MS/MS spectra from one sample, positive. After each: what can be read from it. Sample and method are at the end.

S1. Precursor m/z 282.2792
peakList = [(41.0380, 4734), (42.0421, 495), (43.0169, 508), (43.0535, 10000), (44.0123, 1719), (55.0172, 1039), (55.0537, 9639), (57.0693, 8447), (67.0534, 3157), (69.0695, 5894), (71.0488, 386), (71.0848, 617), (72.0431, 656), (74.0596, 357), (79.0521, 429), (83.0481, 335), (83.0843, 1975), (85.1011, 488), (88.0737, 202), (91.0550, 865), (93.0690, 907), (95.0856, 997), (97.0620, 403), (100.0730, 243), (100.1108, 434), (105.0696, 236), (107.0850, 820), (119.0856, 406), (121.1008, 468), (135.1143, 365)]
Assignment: Ion C18H36NO+, likely [M+H]+ of C18H35NO; structure open. (p = 0.95). It comes off at 271 s.
Assigned peaks: 41.0380 C3H5+ | 43.0169 C2H3O+ | 43.0535 C3H7+ | 44.0123 CH2NO+ | 55.0172 C3H3O+ | 55.0537 C4H7+ | 57.0693 C4H9+ | 67.0534 C5H7+ | 69.0695 C5H9+ | 71.0848 C5H11+ | 85.1011 C6H13+ loss of C12H23NO | 91.0550 C7H7+ loss of C11H29NO | 93.0690 C7H9+ loss of C11H27NO | 95.0856 C7H11+ loss of C11H25NO | 107.0850 C8H11+ loss of C10H25NO | 119.0856 C9H11+ loss of C9H25NO | 121.1008 C9H13+ loss of C9H23NO

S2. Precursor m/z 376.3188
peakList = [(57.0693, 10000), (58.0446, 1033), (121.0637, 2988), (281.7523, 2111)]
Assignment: Ion formula C22H43NNaO2+; adduct and structure open. This ion alone may not settle the call. (p = 0.92). It comes off at 279 s.
Assigned peaks: 57.0693 C4H9+ | 121.0637 C8H9O+

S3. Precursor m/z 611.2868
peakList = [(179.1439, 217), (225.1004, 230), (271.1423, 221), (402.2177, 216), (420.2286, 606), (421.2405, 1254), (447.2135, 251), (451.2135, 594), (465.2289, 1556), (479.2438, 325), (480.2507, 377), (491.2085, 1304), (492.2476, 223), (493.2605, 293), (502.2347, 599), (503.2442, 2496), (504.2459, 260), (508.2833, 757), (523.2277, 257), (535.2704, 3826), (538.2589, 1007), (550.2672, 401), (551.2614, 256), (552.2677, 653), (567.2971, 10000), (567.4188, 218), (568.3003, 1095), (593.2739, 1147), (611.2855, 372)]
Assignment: Ion C35H39N4O6+, likely [M+H]+ of C35H38N4O6; structure open. Class: Tetrapyrroles and derivatives. (p = 0.94). It comes off at 294 s.
Candidates for C35H38N4O6 [M+H]+, with the chance of each: CCC1c2cc3[nH]c4c(c3C)C(=O)C(C(=O)O)c4c3nc(cc4[nH]c(cc(n2)C1C)c(C(C)=O)c4C)C(C)C3CCC(=O)OC 19% | CCC1c2cc3[nH]c4c(c3C)C(=O)C(C(=O)OC)c4c3nc(cc4[nH]c(cc(n2)C1C)c(C(C)=O)c4C)C(C)C3CCC(=O)O 4% | none of these 77%
Assigned peaks: 421.2405 C30H31NO+• | 503.2442 C32H31N4O2+ loss of C3H8O4 | 508.2833 C34H38NO3+ loss of CHN3O3 | 535.2704 C33H35N4O3+ loss of C2H4O3 | 538.2589 C34H36NO5+ loss of CH3N3O | 550.2672 C34H36N3O4+ loss of CH3NO2 | 567.2971 C34H39N4O4+ loss of CO2 | 593.2739 C35H37N4O5+ loss of H2O | 611.2855 C35H39N4O6+ precursor

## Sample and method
Sample origin: Thapsia garganica
Preparation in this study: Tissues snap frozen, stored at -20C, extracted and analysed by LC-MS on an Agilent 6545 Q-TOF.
Dataset: Thapsia Chemical Defense
